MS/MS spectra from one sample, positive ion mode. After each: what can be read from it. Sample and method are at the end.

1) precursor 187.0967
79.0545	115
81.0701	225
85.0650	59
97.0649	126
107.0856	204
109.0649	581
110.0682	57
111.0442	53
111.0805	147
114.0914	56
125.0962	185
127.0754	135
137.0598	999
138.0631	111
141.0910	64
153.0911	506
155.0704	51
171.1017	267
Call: Ion formula C9H15O4+; adduct and structure open. Estimated probability 1.00. Retention 251 s.
Peak assignments: 79.0545 C6H7+ | 81.0701 C6H9+ | 85.0650 C5H9O+ | 97.0649 C6H9O+ loss of C3H6O3 | 107.0856 C8H11+ loss of CH4O4 | 109.0649 C7H9O+ loss of C2H6O3 | 111.0442 C6H7O2+ loss of C3H8O2 | 111.0805 C7H11O+ loss of C2H4O3 | 125.0962 C8H13O+ loss of CH2O3 | 127.0754 C7H11O2+ loss of C2H4O2 | 137.0598 C8H9O2+ loss of CH6O2 | 141.0910 C8H13O2+ loss of CH2O2 | 155.0704 C8H11O3+ loss of CH4O

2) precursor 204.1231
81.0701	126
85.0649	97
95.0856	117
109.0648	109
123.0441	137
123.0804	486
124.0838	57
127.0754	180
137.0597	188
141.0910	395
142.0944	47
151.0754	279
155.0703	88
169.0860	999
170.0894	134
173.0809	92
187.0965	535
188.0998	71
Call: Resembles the [M+NH4]+ spectrum of 2-((1S)-1-Hydroxypentyl)-4-methoxy-2,3-dihydropyran-6-one (CCCCC(O)C1CC(OC)=CC(=O)O1, m/z 232.1543); the precursor differs by -C2H4. Formula C9H14O4, [M+NH4]+. The scaffold is a hypothesis. Retention 235 s.
Peak assignments: 81.0701 C6H9+ | 85.0649 C5H9O+ | 95.0856 C7H11+ | 109.0648 C7H9O+ loss of C2H9NO3 | 123.0441 C7H7O2+ loss of C2H11NO2 | 123.0804 C8H11O+ loss of CH7NO3 | 127.0754 C7H11O2+ loss of C2H7NO2 | 137.0597 C8H9O2+ loss of CH9NO2 | 141.0910 C8H13O2+ loss of CH5NO2 | 151.0754 C9H11O2+ loss of 2 H2O + NH3 | 155.0703 C8H11O3+ loss of CH7NO | 169.0860 C9H13O3+ loss of H2O + NH3 | 187.0965 C9H15O4+ loss of NH3

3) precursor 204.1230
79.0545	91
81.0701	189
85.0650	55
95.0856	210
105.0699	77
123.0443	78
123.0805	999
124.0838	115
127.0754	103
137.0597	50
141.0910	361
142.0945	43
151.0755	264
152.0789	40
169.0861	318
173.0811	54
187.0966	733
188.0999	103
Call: Ion formula C9H18NO4+; adduct and structure open. Estimated probability 1.00. Retention 241 s.
Peak assignments: 79.0545 C6H7+ | 81.0701 C6H9+ | 85.0650 C5H9O+ | 95.0856 C7H11+ | 105.0699 C8H9+ loss of CH9NO4 | 123.0443 C7H7O2+ loss of C2H11NO2 | 123.0805 C8H11O+ loss of CH7NO3 | 127.0754 C7H11O2+ loss of C2H7NO2 | 137.0597 C8H9O2+ loss of CH9NO2 | 141.0910 C8H13O2+ loss of CH5NO2 | 151.0755 C9H11O2+ loss of 2 H2O + NH3 | 169.0861 C9H13O3+ loss of H2O + NH3 | 173.0811 C8H13O4+ loss of CH5N | 187.0966 C9H15O4+ loss of NH3

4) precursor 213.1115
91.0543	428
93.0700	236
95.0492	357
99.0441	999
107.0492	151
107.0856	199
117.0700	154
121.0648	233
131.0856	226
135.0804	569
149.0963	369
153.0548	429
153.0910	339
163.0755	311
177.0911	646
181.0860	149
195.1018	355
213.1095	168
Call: Ion formula C11H17O4+; adduct and structure open. Estimated probability 1.00. Retention 224 s.
Peak assignments: 91.0543 C7H7+ | 93.0700 C7H9+ | 95.0492 C6H7O+ | 99.0441 C5H7O2+ | 107.0492 C7H7O+ | 107.0856 C8H11+ | 117.0700 C9H9+ loss of C2H8O4 | 121.0648 C8H9O+ loss of C3H8O3 | 131.0856 C10H11+ loss of CH6O4 | 135.0804 C9H11O+ loss of C2H6O3 | 149.0963 C10H13O+ loss of CH2O2 + H2O | 153.0548 C8H9O3+ loss of C3H8O | 153.0910 C9H13O2+ loss of C2H4O2 | 163.0755 C10H11O2+ loss of CH6O2 | 177.0911 C11H13O2+ loss of 2 H2O | 181.0860 C10H13O3+ loss of CH4O | 195.1018 C11H15O3+ loss of H2O

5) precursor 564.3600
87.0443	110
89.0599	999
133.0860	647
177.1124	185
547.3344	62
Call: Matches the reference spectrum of dodecaethylene glycol. Formula C24H50O13, ion [M+NH4]+, structure OCCOCCOCCOCCOCCOCCOCCOCCOCCOCCOCCOCCO. Retention 249 s.
Peak assignments: 87.0443 C4H7O2+ | 89.0599 C4H9O2+ (piece *CCOCCO) | 133.0860 C6H13O3+ (piece *CCOCCOCCO) | 177.1124 C8H17O4+ (piece *CCOCCOCCOCCO) | 547.3344 C24H51O13+ loss of NH3

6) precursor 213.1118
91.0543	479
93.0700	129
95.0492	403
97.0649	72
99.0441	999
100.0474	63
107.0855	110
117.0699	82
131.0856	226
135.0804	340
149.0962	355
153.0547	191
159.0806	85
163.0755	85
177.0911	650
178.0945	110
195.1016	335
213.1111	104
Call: Ion formula C11H17O4+; adduct and structure open. Estimated probability 1.00. Retention 229 s.
Peak assignments: 91.0543 C7H7+ | 93.0700 C7H9+ | 95.0492 C6H7O+ | 97.0649 C6H9O+ | 99.0441 C5H7O2+ | 107.0855 C8H11+ | 117.0699 C9H9+ loss of C2H8O4 | 131.0856 C10H11+ loss of CH6O4 | 135.0804 C9H11O+ loss of C2H6O3 | 149.0962 C10H13O+ loss of CH2O2 + H2O | 153.0547 C8H9O3+ loss of C3H8O | 159.0806 C11H11O+ loss of 3 H2O | 163.0755 C10H11O2+ loss of CH6O2 | 177.0911 C11H13O2+ loss of 2 H2O | 195.1016 C11H15O3+ loss of H2O | 213.1111 precursor

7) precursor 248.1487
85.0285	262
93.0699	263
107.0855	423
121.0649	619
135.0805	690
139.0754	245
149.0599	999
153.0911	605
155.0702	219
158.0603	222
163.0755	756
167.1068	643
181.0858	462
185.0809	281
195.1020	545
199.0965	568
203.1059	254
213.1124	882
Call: Ion C11H22NO5+, likely [M+NH4]+ of C11H18O5; structure open. Estimated probability 0.98. Retention 234 s.
Peak assignments: 85.0285 C4H5O2+ | 93.0699 C7H9+ | 107.0855 C8H11+ | 121.0649 C8H9O+ | 135.0805 C9H11O+ | 139.0754 C8H11O2+ | 149.0599 C9H9O2+ loss of C2H13NO3 | 153.0911 C9H13O2+ loss of C2H9NO3 | 155.0702 C8H11O3+ loss of C3H11NO2 | 163.0755 C10H11O2+ loss of CH11NO3 | 167.1068 C10H15O2+ loss of CH7NO3 | 181.0858 C10H13O3+ loss of CH9NO2 | 185.0809 C9H13O4+ loss of C2H9NO | 195.1020 C11H15O3+ loss of 2 H2O + NH3 | 199.0965 C10H15O4+ loss of CH7NO | 213.1124 C11H17O4+ loss of H2O + NH3

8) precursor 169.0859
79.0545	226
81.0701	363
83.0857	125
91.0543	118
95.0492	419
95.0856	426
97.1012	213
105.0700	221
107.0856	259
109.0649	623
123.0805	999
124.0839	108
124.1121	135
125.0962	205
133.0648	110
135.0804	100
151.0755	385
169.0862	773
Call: Ion formula C9H13O3+; adduct and structure open. Estimated probability 1.00. May be an in-source fragment of scan 2. Retention 234 s.
Peak assignments: 79.0545 C6H7+ loss of C3H6O3 | 81.0701 C6H9+ loss of C3H4O3 | 83.0857 C6H11+ loss of C3H2O3 | 91.0543 C7H7+ loss of C2H6O3 | 95.0492 C6H7O+ loss of C3H6O2 | 95.0856 C7H11+ loss of C2H2O3 | 97.1012 C7H13+ loss of C2O3 | 105.0700 C8H9+ loss of CH2O2 + H2O | 107.0856 C8H11+ loss of CH2O3 | 109.0649 C7H9O+ loss of C2H4O2 | 123.0805 C8H11O+ loss of CH2O2 | 125.0962 C8H13O+ loss of CO2 | 133.0648 C9H9O+ loss of 2 H2O | 151.0755 C9H11O2+ loss of H2O | 169.0862 precursor

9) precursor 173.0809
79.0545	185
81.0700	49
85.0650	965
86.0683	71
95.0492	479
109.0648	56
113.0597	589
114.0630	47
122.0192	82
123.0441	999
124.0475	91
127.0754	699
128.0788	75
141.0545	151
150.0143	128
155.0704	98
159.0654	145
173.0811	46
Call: Ion formula C8H13O4+; adduct and structure open. Estimated probability 1.00. Retention 246 s.
Peak assignments: 79.0545 C6H7+ loss of C2H6O4 | 81.0700 C6H9+ loss of C2H4O4 | 85.0650 C5H9O+ loss of C3H4O3 | 95.0492 C6H7O+ loss of C2H6O3 | 109.0648 C7H9O+ loss of CH2O2 + H2O | 113.0597 C6H9O2+ loss of C2H4O2 | 123.0441 C7H7O2+ loss of CH6O2 | 127.0754 C7H11O2+ loss of CH2O2 | 141.0545 C7H9O3+ loss of CH4O | 155.0704 C8H11O3+ loss of H2O | 159.0654 C7H11O4+ loss of CH2 | 173.0811 precursor

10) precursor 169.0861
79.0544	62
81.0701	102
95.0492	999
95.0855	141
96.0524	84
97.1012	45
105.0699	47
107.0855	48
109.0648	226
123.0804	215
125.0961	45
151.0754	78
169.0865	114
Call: Ion formula C9H13O3+; adduct and structure open. Estimated probability 1.00. Retention 228 s.
Peak assignments: 79.0544 C6H7+ loss of C3H6O3 | 81.0701 C6H9+ loss of C3H4O3 | 95.0492 C6H7O+ loss of C3H6O2 | 95.0855 C7H11+ loss of C2H2O3 | 97.1012 C7H13+ loss of C2O3 | 105.0699 C8H9+ loss of CH2O2 + H2O | 107.0855 C8H11+ loss of CH2O3 | 109.0648 C7H9O+ loss of C2H4O2 | 123.0804 C8H11O+ loss of CH2O2 | 125.0961 C8H13O+ loss of CO2 | 151.0754 C9H11O2+ loss of H2O | 169.0865 precursor

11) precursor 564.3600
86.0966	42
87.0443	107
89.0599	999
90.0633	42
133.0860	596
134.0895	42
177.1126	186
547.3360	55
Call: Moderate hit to dodecaethylene glycol, OCCOCCOCCOCCOCCOCCOCCOCCOCCOCCOCCOCCO; C24H50O13 as [M+NH4]+. The formula is firmer than the structure. Retention 242 s.
Peak assignments: 87.0443 C4H7O2+ | 89.0599 C4H9O2+ | 133.0860 C6H13O3+ | 177.1126 C8H17O4+ | 547.3360 C24H51O13+ loss of NH3

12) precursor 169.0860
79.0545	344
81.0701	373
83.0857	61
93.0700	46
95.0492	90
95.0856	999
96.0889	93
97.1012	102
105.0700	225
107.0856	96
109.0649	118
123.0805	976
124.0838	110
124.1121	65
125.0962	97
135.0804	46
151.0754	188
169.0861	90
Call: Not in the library, but it fragments like Terrein (CCCC1CC(=O)C(=O)C1=O) offset by +14.0157 = +CH2. That gives C9H12O3 ([M+H]+). Suggests one more CH2 (methylated form or homolog). The link is tentative. Retention 241 s.
Peak assignments: 79.0545 C6H7+ loss of C3H6O3 | 81.0701 C6H9+ loss of C3H4O3 | 93.0700 C7H9+ loss of C2H4O3 | 95.0492 C6H7O+ loss of C3H6O2 | 95.0856 C7H11+ loss of C2H2O3 | 105.0700 C8H9+ loss of CH2O2 + H2O | 107.0856 C8H11+ loss of CH2O3 | 109.0649 C7H9O+ loss of C2H4O2 | 123.0805 C8H11O+ loss of CH2O2 | 151.0754 C9H11O2+ loss of H2O | 169.0861 precursor

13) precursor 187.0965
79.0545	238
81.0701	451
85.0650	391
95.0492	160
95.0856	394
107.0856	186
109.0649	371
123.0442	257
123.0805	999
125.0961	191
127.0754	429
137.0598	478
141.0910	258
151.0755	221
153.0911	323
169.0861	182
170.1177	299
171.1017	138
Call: Ion formula C9H15O4+; adduct and structure open. Estimated probability 1.00. Retention 238 s.
Peak assignments: 79.0545 C6H7+ | 81.0701 C6H9+ | 85.0650 C5H9O+ | 95.0492 C6H7O+ loss of C3H8O3 | 95.0856 C7H11+ loss of C2H4O4 | 107.0856 C8H11+ loss of CH4O4 | 109.0649 C7H9O+ loss of C2H6O3 | 123.0442 C7H7O2+ loss of C2H8O2 | 123.0805 C8H11O+ loss of CH2O2 + H2O | 125.0961 C8H13O+ loss of CH2O3 | 127.0754 C7H11O2+ loss of C2H4O2 | 137.0598 C8H9O2+ loss of CH6O2 | 141.0910 C8H13O2+ loss of CH2O2 | 151.0755 C9H11O2+ loss of 2 H2O | 169.0861 C9H13O3+ loss of H2O

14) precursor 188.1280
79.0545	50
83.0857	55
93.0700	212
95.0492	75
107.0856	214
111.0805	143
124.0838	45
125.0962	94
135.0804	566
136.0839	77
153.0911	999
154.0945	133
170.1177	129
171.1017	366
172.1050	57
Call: Ion formula C9H18NO3+; adduct and structure open. Estimated probability 1.00. Retention 232 s.
Peak assignments: 79.0545 C6H7+ | 83.0857 C6H11+ | 93.0700 C7H9+ loss of C2H9NO3 | 95.0492 C6H7O+ loss of C3H11NO2 | 107.0856 C8H11+ loss of CH7NO3 | 111.0805 C7H11O+ loss of C2H7NO2 | 125.0962 C8H13O+ loss of CH5NO2 | 135.0804 C9H11O+ loss of 2 H2O + NH3 | 153.0911 C9H13O2+ loss of H2O + NH3 | 170.1177 C9H16NO2+ loss of H2O | 171.1017 C9H15O3+ loss of NH3

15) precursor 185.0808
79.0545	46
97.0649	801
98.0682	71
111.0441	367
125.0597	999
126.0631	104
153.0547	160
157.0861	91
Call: Ion formula C9H13O4+; adduct and structure open. Estimated probability 1.00. Retention 232 s.
Peak assignments: 79.0545 C6H7+ | 97.0649 C6H9O+ loss of C3H4O3 | 111.0441 C6H7O2+ loss of C3H6O2 | 125.0597 C7H9O2+ loss of C2H4O2 | 153.0547 C8H9O3+ loss of CH4O | 157.0861 C8H13O3+ loss of CO

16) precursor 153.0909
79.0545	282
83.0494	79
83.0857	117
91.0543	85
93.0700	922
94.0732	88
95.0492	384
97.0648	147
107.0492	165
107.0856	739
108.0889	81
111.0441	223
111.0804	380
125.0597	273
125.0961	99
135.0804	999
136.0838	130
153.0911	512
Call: Ion formula C9H13O2+; adduct and structure open. Possibly formed in the source. Estimated probability 1.00. Possibly an in-source product of scan 14. Retention 231 s.
Peak assignments: 79.0545 C6H7+ loss of C3H6O2 | 83.0494 C5H7O+ loss of C4H6O | 83.0857 C6H11+ loss of C3H2O2 | 91.0543 C7H7+ loss of C2H6O2 | 93.0700 C7H9+ loss of C2H4O2 | 95.0492 C6H7O+ loss of C3H6O | 97.0648 C6H9O+ loss of C3H4O | 107.0492 C7H7O+ loss of C2H6O | 107.0856 C8H11+ loss of CH2O2 | 111.0441 C6H7O2+ loss of C3H6 | 111.0804 C7H11O+ loss of C2H2O | 125.0597 C7H9O2+ loss of C2H4 | 125.0961 C8H13O+ loss of CO | 135.0804 C9H11O+ loss of H2O | 153.0911 precursor

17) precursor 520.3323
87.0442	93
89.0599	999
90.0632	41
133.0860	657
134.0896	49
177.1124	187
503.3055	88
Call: [M+NH4]+, C22H46O12, OCCOCCOCCOCCOCCOCCOCCOCCOCCOCCOCCO, undecaethylene glycol [level 2]. Retention 250 s.
Peak assignments: 87.0442 C4H7O2+ | 89.0599 C4H9O2+ (piece *CCOCCO) | 133.0860 C6H13O3+ (piece *CCOCCOCCO) | 177.1124 C8H17O4+ (piece *CCOCCOCCOCCO) | 503.3055 C22H47O12+ loss of NH3

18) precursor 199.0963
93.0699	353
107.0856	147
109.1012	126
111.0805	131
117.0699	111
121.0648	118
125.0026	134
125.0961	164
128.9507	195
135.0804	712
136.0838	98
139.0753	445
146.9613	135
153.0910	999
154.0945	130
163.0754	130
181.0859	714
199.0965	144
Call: Ion formula C10H15O4+; adduct and structure open. Estimated probability 1.00. Retention 234 s.
Peak assignments: 93.0699 C7H9+ | 107.0856 C8H11+ loss of C2H4O4 | 109.1012 C8H13+ loss of C2H2O4 | 111.0805 C7H11O+ loss of C3H4O3 | 117.0699 C9H9+ loss of CH6O4 | 121.0648 C8H9O+ loss of C2H6O3 | 125.0961 C8H13O+ loss of C2H2O3 | 135.0804 C9H11O+ loss of CH2O2 + H2O | 139.0753 C8H11O2+ loss of C2H4O2 | 153.0910 C9H13O2+ loss of CH2O2 | 163.0754 C10H11O2+ loss of 2 H2O | 181.0859 C10H13O3+ loss of H2O | 199.0965 precursor

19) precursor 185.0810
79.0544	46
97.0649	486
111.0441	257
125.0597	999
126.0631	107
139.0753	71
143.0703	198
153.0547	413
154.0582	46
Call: Ion formula C9H13O4+; adduct and structure open. Estimated probability 1.00. Retention 226 s.
Peak assignments: 79.0544 C6H7+ | 97.0649 C6H9O+ loss of C3H4O3 | 111.0441 C6H7O2+ loss of C3H6O2 | 125.0597 C7H9O2+ loss of C2H4O2 | 139.0753 C8H11O2+ loss of CH2O2 | 143.0703 C7H11O3+ loss of C2H2O | 153.0547 C8H9O3+ loss of CH4O

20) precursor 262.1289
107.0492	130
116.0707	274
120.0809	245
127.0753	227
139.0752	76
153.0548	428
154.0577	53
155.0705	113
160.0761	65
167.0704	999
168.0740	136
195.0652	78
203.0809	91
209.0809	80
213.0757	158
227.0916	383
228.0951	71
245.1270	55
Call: Ion formula C11H20NO6+; adduct and structure open. Estimated probability 1.00. Retention 219 s.
Peak assignments: 107.0492 C7H7O+ | 127.0753 C7H11O2+ | 139.0752 C8H11O2+ | 153.0548 C8H9O3+ | 155.0705 C8H11O3+ | 160.0761 C10H10NO+ | 167.0704 C9H11O3+ loss of C2H9NO3 | 195.0652 C10H11O4+ loss of CH9NO2 | 209.0809 C11H13O4+ loss of 2 H2O + NH3 | 213.0757 C10H13O5+ loss of CH7NO | 227.0916 C11H15O5+ loss of H2O + NH3

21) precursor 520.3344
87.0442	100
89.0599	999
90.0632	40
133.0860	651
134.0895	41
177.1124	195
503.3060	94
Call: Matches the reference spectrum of undecaethylene glycol. Formula C22H46O12, ion [M+NH4]+, structure OCCOCCOCCOCCOCCOCCOCCOCCOCCOCCOCCO. Retention 244 s.
Peak assignments: 87.0442 C4H7O2+ | 89.0599 C4H9O2+ (piece *CCOCCO) | 133.0860 C6H13O3+ (piece *CCOCCOCCO) | 177.1124 C8H17O4+ (piece *CCOCCOCCOCCO) | 503.3060 C22H47O12+ loss of NH3

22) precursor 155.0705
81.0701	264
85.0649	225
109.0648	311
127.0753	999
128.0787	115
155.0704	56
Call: Ion formula C8H11O3+; adduct and structure open. Estimated probability 1.00. Retention 229 s.
Peak assignments: 81.0701 C6H9+ loss of C2H2O3 | 85.0649 C5H9O+ loss of C3H2O2 | 109.0648 C7H9O+ loss of CH2O2 | 127.0753 C7H11O2+ loss of CO | 155.0704 precursor

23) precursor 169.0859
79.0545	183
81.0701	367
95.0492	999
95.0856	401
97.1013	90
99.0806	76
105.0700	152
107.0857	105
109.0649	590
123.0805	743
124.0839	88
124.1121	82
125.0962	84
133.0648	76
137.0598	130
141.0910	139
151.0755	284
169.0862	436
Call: Ion formula C9H13O3+; adduct and structure open. Estimated probability 1.00. Retention 222 s.
Peak assignments: 79.0545 C6H7+ loss of C3H6O3 | 81.0701 C6H9+ loss of C3H4O3 | 95.0492 C6H7O+ loss of C3H6O2 | 95.0856 C7H11+ loss of C2H2O3 | 97.1013 C7H13+ loss of C2O3 | 99.0806 C6H11O+ loss of C3H2O2 | 105.0700 C8H9+ loss of CH2O2 + H2O | 107.0857 C8H11+ loss of CH2O3 | 109.0649 C7H9O+ loss of C2H4O2 | 123.0805 C8H11O+ loss of CH2O2 | 125.0962 C8H13O+ loss of CO2 | 133.0648 C9H9O+ loss of 2 H2O | 137.0598 C8H9O2+ loss of CH4O | 141.0910 C8H13O2+ loss of CO | 151.0755 C9H11O2+ loss of H2O | 169.0862 precursor

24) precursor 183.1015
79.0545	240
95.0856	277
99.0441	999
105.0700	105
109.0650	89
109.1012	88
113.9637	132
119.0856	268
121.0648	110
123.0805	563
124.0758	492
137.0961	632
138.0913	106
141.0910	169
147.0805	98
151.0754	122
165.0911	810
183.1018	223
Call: Ion formula C10H15O3+; adduct and structure open. Estimated probability 1.00. Retention 237 s.
Peak assignments: 79.0545 C6H7+ | 95.0856 C7H11+ loss of C3H4O3 | 99.0441 C5H7O2+ loss of C5H8O | 105.0700 C8H9+ loss of C2H6O3 | 109.0650 C7H9O+ loss of C3H6O2 | 109.1012 C8H13+ loss of C2H2O3 | 119.0856 C9H11+ loss of CH2O2 + H2O | 121.0648 C8H9O+ loss of C2H6O2 | 123.0805 C8H11O+ loss of C2H4O2 | 137.0961 C9H13O+ loss of CH2O2 | 141.0910 C8H13O2+ loss of C2H2O | 147.0805 C10H11O+ loss of 2 H2O | 151.0754 C9H11O2+ loss of CH4O | 165.0911 C10H13O2+ loss of H2O | 183.1018 precursor

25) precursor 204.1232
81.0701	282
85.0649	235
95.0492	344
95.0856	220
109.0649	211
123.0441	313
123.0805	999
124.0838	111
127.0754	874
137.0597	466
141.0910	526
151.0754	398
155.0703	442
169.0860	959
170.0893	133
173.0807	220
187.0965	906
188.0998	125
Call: Ion C9H18NO4+, likely [M+NH4]+ of C9H14O4; structure open. Estimated probability 0.95. Retention 230 s.
Peak assignments: 81.0701 C6H9+ | 85.0649 C5H9O+ | 95.0492 C6H7O+ | 95.0856 C7H11+ | 109.0649 C7H9O+ loss of C2H9NO3 | 123.0441 C7H7O2+ loss of C2H11NO2 | 123.0805 C8H11O+ loss of CH7NO3 | 127.0754 C7H11O2+ loss of C2H7NO2 | 137.0597 C8H9O2+ loss of CH9NO2 | 141.0910 C8H13O2+ loss of CH5NO2 | 151.0754 C9H11O2+ loss of 2 H2O + NH3 | 155.0703 C8H11O3+ loss of CH7NO | 169.0860 C9H13O3+ loss of H2O + NH3 | 173.0807 C8H13O4+ loss of CH5N | 187.0965 C9H15O4+ loss of NH3

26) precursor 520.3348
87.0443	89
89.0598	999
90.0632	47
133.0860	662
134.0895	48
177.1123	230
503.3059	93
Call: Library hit: undecaethylene glycol; C22H46O12; [M+NH4]+; OCCOCCOCCOCCOCCOCCOCCOCCOCCOCCOCCO. Retention 231 s.
Peak assignments: 87.0443 C4H7O2+ | 89.0598 C4H9O2+ (piece *CCOCCO) | 133.0860 C6H13O3+ (piece *CCOCCOCCO) | 177.1123 C8H17O4+ (piece *CCOCCOCCOCCO) | 503.3059 C22H47O12+ loss of NH3

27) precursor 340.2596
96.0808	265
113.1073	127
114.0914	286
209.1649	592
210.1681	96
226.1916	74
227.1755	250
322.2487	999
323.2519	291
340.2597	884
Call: Ion formula C18H34N3O3+; adduct and structure open. Estimated probability 0.99. Retention 224 s.
Peak assignments: 96.0808 C6H10N+ | 113.1073 C6H13N2+ | 114.0914 C6H12NO+ | 209.1649 C12H21N2O+ | 226.1916 C12H24N3O+ | 227.1755 C12H23N2O2+ | 322.2487 C18H32N3O2+ loss of H2O | 340.2597 precursor

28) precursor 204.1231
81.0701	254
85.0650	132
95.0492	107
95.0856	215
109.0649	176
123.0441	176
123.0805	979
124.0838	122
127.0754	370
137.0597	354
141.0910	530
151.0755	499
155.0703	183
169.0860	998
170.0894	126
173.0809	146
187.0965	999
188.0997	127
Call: Ion C9H18NO4+, likely [M+NH4]+ of C9H14O4; structure open. Estimated probability 0.95. Retention 223 s.
Peak assignments: 81.0701 C6H9+ | 85.0650 C5H9O+ | 95.0492 C6H7O+ | 95.0856 C7H11+ | 109.0649 C7H9O+ loss of C2H9NO3 | 123.0441 C7H7O2+ loss of C2H11NO2 | 123.0805 C8H11O+ loss of CH7NO3 | 127.0754 C7H11O2+ loss of C2H7NO2 | 137.0597 C8H9O2+ loss of CH9NO2 | 141.0910 C8H13O2+ loss of CH5NO2 | 151.0755 C9H11O2+ loss of 2 H2O + NH3 | 155.0703 C8H11O3+ loss of CH7NO | 169.0860 C9H13O3+ loss of H2O + NH3 | 173.0809 C8H13O4+ loss of CH5N | 187.0965 C9H15O4+ loss of NH3

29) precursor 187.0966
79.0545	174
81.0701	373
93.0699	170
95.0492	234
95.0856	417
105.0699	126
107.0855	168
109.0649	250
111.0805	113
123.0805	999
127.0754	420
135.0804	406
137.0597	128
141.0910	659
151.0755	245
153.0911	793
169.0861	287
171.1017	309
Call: Ion formula C9H15O4+; adduct and structure open. Estimated probability 1.00. Retention 218 s.
Peak assignments: 79.0545 C6H7+ | 81.0701 C6H9+ | 93.0699 C7H9+ loss of C2H6O4 | 95.0492 C6H7O+ loss of C3H8O3 | 95.0856 C7H11+ loss of C2H4O4 | 105.0699 C8H9+ loss of CH6O4 | 107.0855 C8H11+ loss of CH4O4 | 109.0649 C7H9O+ loss of C2H6O3 | 111.0805 C7H11O+ loss of C2H4O3 | 123.0805 C8H11O+ loss of CH2O2 + H2O | 127.0754 C7H11O2+ loss of C2H4O2 | 137.0597 C8H9O2+ loss of CH6O2 | 141.0910 C8H13O2+ loss of CH2O2 | 151.0755 C9H11O2+ loss of 2 H2O | 169.0861 C9H13O3+ loss of H2O

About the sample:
Source given for the study: environmental samples
Acquired on: Q Exactive
Preparation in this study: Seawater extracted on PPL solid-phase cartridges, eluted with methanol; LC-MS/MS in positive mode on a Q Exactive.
Run details: extract: PPL solid-phase extraction; material: seawater dissolved organic matter; method: positive mode
Study: Marine DOM Hawaii K-Bay Survey
Repository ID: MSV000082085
